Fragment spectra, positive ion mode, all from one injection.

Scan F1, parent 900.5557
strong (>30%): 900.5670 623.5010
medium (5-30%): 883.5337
C47H83NO13P+; most likely C47H79O13P as [M+NH4]+. No structure assigned. Likely class: Glycerophospholipids. (p = 0.97). Retention time: 5.1 min.
Peak assignments: 883.5337 C47H80O13P+ (NH3 lost) | 900.5670 C47H83NO13P+ (precursor)

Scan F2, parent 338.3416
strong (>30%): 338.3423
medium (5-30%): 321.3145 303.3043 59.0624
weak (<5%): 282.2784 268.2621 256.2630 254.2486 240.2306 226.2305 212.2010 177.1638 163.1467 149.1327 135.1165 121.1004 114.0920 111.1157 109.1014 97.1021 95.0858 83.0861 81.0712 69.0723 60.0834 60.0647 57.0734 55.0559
C22H44NO+; most likely C22H43NO as [M+H]+. No structure assigned. Likely class: Fatty Acyls. (p = 0.96). Retention time: 3.4 min.
Peak assignments: 83.0861 C6H11+ | 95.0858 C7H11+ | 109.1014 C8H13+ | 114.0920 C6H12NO+ | 121.1004 C9H13+ | 135.1165 C10H15+ | 149.1327 C11H17+ | 177.1638 C13H21+ | 212.2010 C13H26NO+ | 254.2486 C16H32NO+ (C6H12 lost) | 256.2630 C16H34NO+ (C6H10 lost) | 268.2621 C17H34NO+ (C5H10 lost) | 282.2784 C18H36NO+ (C4H8 lost) | 303.3043 C22H39+ (H2O + NH3 lost) | 321.3145 C22H41O+ (NH3 lost) | 338.3423 C22H44NO+ (precursor)

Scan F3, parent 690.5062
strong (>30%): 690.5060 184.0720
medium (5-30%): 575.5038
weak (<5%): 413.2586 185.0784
Level 3: PC 29:1 | C37H72NO8P | [M+H]+. Retention time: 5.0 min.
Peak assignments: 184.0720 C9H12O4+• | 690.5060 C37H73NO8P+ (precursor)

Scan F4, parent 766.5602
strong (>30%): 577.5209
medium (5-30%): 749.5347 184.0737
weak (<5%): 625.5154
Ion formula C40H81NO10P+; adduct and structure open. (p = 0.94). Retention time: 5.9 min.
Peak assignments: 184.0737 C5H15NO4P+ | 577.5209 C37H69O4+ | 625.5154 C34H74O7P+ | 749.5347 C40H78O10P+ (NH3 lost)

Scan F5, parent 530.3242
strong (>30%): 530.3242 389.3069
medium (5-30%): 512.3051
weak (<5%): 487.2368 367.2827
Level 3: LPE 22:4 | C27H48NO7P | [M+H]+. The chain is known only by its carbons and double bonds. Retention time: 1.9 min.
Peak assignments: 367.2827 C22H39O4+ | 389.3069 C25H41O3+ | 530.3242 C27H49NO7P+ (precursor)

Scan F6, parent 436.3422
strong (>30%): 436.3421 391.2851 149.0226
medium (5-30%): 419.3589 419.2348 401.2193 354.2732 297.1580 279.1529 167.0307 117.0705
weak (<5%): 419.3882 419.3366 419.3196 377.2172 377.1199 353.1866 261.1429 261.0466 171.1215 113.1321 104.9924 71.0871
Ion formula C26H46NO4+; adduct and structure open. (p = 0.95). Retention time: 2.6 min.
Structure candidates for C26H42O4 [M+NH4]+, most likely first: Diisononyl phthalate, CC(C)CCCCCCOC(=O)c1ccccc1C(=O)OCCCCCCC(C)C (0.28) | Octyl decyl phthalate, CCCCCCCCCCOC(=O)c1ccccc1C(=O)OCCCCCCCC (0.08) | Dinonyl phthalate, CCCCCCCCCOC(=O)c1ccccc1C(=O)OCCCCCCCCC (0.07) | 2-(16-methylheptadecan-5-yloxycarbonyl)benzoic acid, CCCCC(CCCCCCCCCCC(C)C)OC(=O)c1ccccc1C(=O)O (0.05) | 2-(2-methylheptadecan-4-yloxycarbonyl)benzoic acid, CCCCCCCCCCCCCC(CC(C)C)OC(=O)c1ccccc1C(=O)O (0.04) | other (0.48)
Peak assignments: 113.1321 C8H17+ | 117.0705 C9H9+ | 149.0226 C8H5O3+ | 391.2851 C24H39O4+ (C2H7N lost) | 436.3421 C26H46NO4+ (precursor)

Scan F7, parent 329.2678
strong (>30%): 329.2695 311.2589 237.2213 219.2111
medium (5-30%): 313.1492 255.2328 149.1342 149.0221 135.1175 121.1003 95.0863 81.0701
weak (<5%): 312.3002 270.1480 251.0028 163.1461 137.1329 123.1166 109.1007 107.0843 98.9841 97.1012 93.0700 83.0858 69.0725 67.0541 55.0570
Ion formula C19H37O4+; adduct and structure open. Likely class: Glycerolipids. (p = 1.00). Retention time: 1.9 min.
Peak assignments: 67.0541 C5H7+ | 81.0701 C6H9+ | 83.0858 C6H11+ | 93.0700 C7H9+ | 95.0863 C7H11+ | 97.1012 C7H13+ | 109.1007 C8H13+ | 121.1003 C9H13+ | 123.1166 C9H15+ | 135.1175 C10H15+ | 137.1329 C10H17+ | 219.2111 C16H27+ | 237.2213 C16H29O+ (C3H8O3 lost) | 255.2328 C16H31O2+ (C3H6O2 lost) | 311.2589 C19H35O3+ (H2O lost) | 329.2695 C19H37O4+ (precursor)

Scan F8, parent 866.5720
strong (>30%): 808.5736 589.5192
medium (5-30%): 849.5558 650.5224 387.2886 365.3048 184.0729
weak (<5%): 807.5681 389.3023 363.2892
Ion formula C44H85NO13P+; adduct and structure open. (p = 0.91). Retention time: 5.6 min.
Peak assignments: 184.0729 C5H15NO4P+ | 363.2892 C23H39O3+ | 365.3048 C23H41O3+ | 387.2886 C25H39O3+ | 589.5192 C38H69O4+ | 650.5224 C35H72NO9+

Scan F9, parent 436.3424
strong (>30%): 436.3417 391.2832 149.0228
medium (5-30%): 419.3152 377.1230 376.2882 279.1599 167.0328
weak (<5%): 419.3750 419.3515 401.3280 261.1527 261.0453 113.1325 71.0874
C26H46NO4+; most likely C26H42O4 as [M+NH4]+. No structure assigned. (p = 0.91). Retention time: 4.3 min.
Peak assignments: 113.1325 C8H17+ | 149.0228 C8H5O3+ | 279.1599 C16H23O4+ | 391.2832 C24H39O4+ (C2H7N lost) | 419.3152 C26H43O4+ (NH3 lost) | 436.3417 C26H46NO4+ (precursor)

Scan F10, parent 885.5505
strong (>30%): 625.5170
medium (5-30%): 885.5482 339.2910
C47H82O13P+; most likely C47H81O13P as [M+H]+. No structure assigned. Likely class: Glycerophospholipids. (p = 0.97). Retention time: 5.5 min.
Peak assignments: 339.2910 C21H39O3+ | 885.5482 C47H82O13P+ (precursor)

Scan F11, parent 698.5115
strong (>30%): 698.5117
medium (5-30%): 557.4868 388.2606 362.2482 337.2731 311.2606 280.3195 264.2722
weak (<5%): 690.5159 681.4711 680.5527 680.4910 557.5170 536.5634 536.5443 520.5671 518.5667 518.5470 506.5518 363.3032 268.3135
C39H73NO7P+; most likely C39H72NO7P as [M+H]+. No structure assigned. Likely class: Glycerophospholipids. (p = 0.92). Retention time: 6.2 min.
Peak assignments: 311.2606 C22H33N+• | 337.2731 C21H37O3+ | 362.2482 C25H32NO+ | 388.2606 C20H39NO4P+ | 518.5667 C36H72N+ | 557.5170 C37H67NO2+• | 698.5117 C39H73NO7P+ (precursor)

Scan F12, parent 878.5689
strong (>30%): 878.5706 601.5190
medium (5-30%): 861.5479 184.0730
Ion formula C45H85NO13P+; adduct and structure open. Likely class: Glycerophospholipids. (p = 0.95). Retention time: 5.5 min.
Peak assignments: 184.0730 C5H15NO4P+ | 601.5190 C39H69O4+ | 861.5479 C45H82O13P+ (NH3 lost) | 878.5706 C45H85NO13P+ (precursor)

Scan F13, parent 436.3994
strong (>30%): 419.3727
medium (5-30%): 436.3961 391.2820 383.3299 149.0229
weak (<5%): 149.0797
C24H54NO5+; most likely C24H50O5 as [M+NH4]+. No structure assigned. Likely class: Glycerolipids. (p = 0.97). Retention time: 3.9 min.
Structure candidates for C24H50O5 [M+NH4]+, most likely first: CC(C)CCCCCCCCCCCCCCCOCC(O)COCC(O)CO (0.27) | 3-(2-hydroxy-3-octadecoxypropoxy)propane-1,2-diol, CCCCCCCCCCCCCCCCCCOCC(O)COCC(O)CO (0.26) | CCCCCCC(C)CCCCCCCCCCOCC(O)COCC(O)CO (0.05) | CC(C)CCCCCCCCCCCCCCCOC(CO)COCC(O)CO (0.04) | 2-[2-[2-(2-hexadecoxyethoxy)ethoxy]ethoxy]ethanol, CCCCCCCCCCCCCCCCOCCOCCOCCOCCO (0.03) | other (0.35)
Peak assignments: 419.3727 C24H51O5+ (NH3 lost) | 436.3961 C24H54NO5+ (precursor)

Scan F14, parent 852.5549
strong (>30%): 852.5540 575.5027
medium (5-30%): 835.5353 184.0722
Ion formula C43H83NO13P+; adduct and structure open. (p = 0.97). Retention time: 5.2 min.
Peak assignments: 184.0722 C5H15NO4P+ | 575.5027 C37H67O4+ | 835.5353 C43H80O13P+ (NH3 lost) | 852.5540 C43H83NO13P+ (precursor)

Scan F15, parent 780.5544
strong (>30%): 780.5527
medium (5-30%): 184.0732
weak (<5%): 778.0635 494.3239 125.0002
Fragments are those of a phosphatidylcholine. Mass fits PC 36:5, C44H78NO8P, as [M+H]+. Retention time: 5.6 min.
Peak assignments: 125.0002 C2H6O4P+ | 184.0732 C5H15NO4P+ | 494.3239 C24H49NO7P+ | 780.5527 C44H79NO8P+ (precursor)

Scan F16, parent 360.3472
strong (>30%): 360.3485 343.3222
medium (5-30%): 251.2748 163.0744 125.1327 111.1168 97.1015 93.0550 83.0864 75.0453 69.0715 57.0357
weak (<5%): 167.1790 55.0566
Ion formula C21H46NO3+; adduct and structure open. (p = 0.99). Retention time: 3.5 min.
Peak assignments: 83.0864 C6H11+ | 93.0550 C3H9O3+ | 97.1015 C7H13+ | 111.1168 C8H15+ | 125.1327 C9H17+ | 167.1790 C12H23+ | 343.3222 C21H43O3+ (NH3 lost) | 360.3485 C21H46NO3+ (precursor)

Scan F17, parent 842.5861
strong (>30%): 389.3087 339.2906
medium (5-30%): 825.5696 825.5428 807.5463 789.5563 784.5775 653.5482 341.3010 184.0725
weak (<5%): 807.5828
Ion formula C46H85NO10P+; adduct and structure open. Likely class: Glycerophospholipids. (p = 0.98). Retention time: 5.7 min.
Peak assignments: 184.0725 C5H15NO4P+ | 339.2906 C21H39O3+ | 389.3087 C28H39N+•

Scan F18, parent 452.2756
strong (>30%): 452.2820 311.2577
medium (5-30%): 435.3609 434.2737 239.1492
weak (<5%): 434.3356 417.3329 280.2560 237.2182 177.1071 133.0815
LPE 16:1, C21H42NO7P, [M+H]+; lysophosphatidylethanolamine by its class-specific fragments. Retention time: 1.3 min.
Peak assignments: 311.2577 C19H35O3+ | 452.2820 C21H43NO7P+ (precursor)

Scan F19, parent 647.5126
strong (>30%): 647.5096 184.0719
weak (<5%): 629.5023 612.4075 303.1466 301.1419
SM 30:1;O2, C35H71N2O6P, [M+H]+; sphingomyelin by its class-specific fragments. Sum composition; the individual chains are not resolved. Retention time: 4.3 min.
Peak assignments: 303.1466 C13H24N2O4P+ | 629.5023 C35H70N2O5P+ (H2O lost) | 647.5096 C35H72N2O6P+ (precursor)

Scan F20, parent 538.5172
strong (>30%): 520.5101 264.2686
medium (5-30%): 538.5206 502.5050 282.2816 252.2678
Ion formula C34H68NO3+; adduct and structure open. Likely class: Sphingolipids. (p = 1.00). Retention time: 6.1 min.
Peak assignments: 252.2678 C17H34N+ | 264.2686 C18H34N+ | 520.5101 C34H66NO2+ (H2O lost) | 538.5206 C34H68NO3+ (precursor)

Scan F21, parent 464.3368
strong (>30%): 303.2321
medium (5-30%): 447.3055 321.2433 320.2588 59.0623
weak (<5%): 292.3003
Ion formula C27H46NO5+; adduct and structure open. (p = 0.99). Retention time: 2.3 min.
Structure candidates for C27H42O5 [M+NH4]+, most likely first: CC(C)CCCC(C)C1CCC2C(=CC(=O)OC3(C)CCC(O)CC3=O)C(=O)CCC21C (0.18) | other (0.82)
Peak assignments: 292.3003 C20H38N+ | 303.2321 C20H31O2+ | 320.2588 C20H34NO2+ | 321.2433 C20H33O3+

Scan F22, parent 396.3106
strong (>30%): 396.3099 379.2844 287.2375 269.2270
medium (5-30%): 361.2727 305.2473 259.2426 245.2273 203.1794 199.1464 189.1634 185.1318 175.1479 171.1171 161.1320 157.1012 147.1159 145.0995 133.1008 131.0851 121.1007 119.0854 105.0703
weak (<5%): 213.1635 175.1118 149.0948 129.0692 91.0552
Ion formula C23H42NO4+; adduct and structure open. Likely class: Glycerolipids. (p = 1.00). Retention time: 2.1 min.
Peak assignments: 91.0552 C7H7+ | 105.0703 C8H9+ | 119.0854 C9H11+ | 121.1007 C9H13+ | 129.0692 C10H9+ | 131.0851 C10H11+ | 133.1008 C10H13+ | 147.1159 C11H15+ | 157.1012 C12H13+ | 161.1320 C12H17+ | 171.1171 C13H15+ | 175.1118 C12H15O+ | 175.1479 C13H19+ | 185.1318 C14H17+ | 189.1634 C14H21+ | 203.1794 C15H23+ | 213.1635 C16H21+ | 245.2273 C18H29+ | 259.2426 C19H31+ | 269.2270 C20H29+ | 287.2375 C20H31O+ | 305.2473 C20H33O2+ (C3H9NO2 lost) | 361.2727 C23H37O3+ (H2O + NH3 lost) | 379.2844 C23H39O4+ (NH3 lost) | 396.3099 C23H42NO4+ (precursor)

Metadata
Organism: Mus musculus
Run details: genotype: RAGE knockout; treatment: adipocyte conditioned medium, palmitate + oleate; method: QTOF positive mode; material: macrophages
Dataset: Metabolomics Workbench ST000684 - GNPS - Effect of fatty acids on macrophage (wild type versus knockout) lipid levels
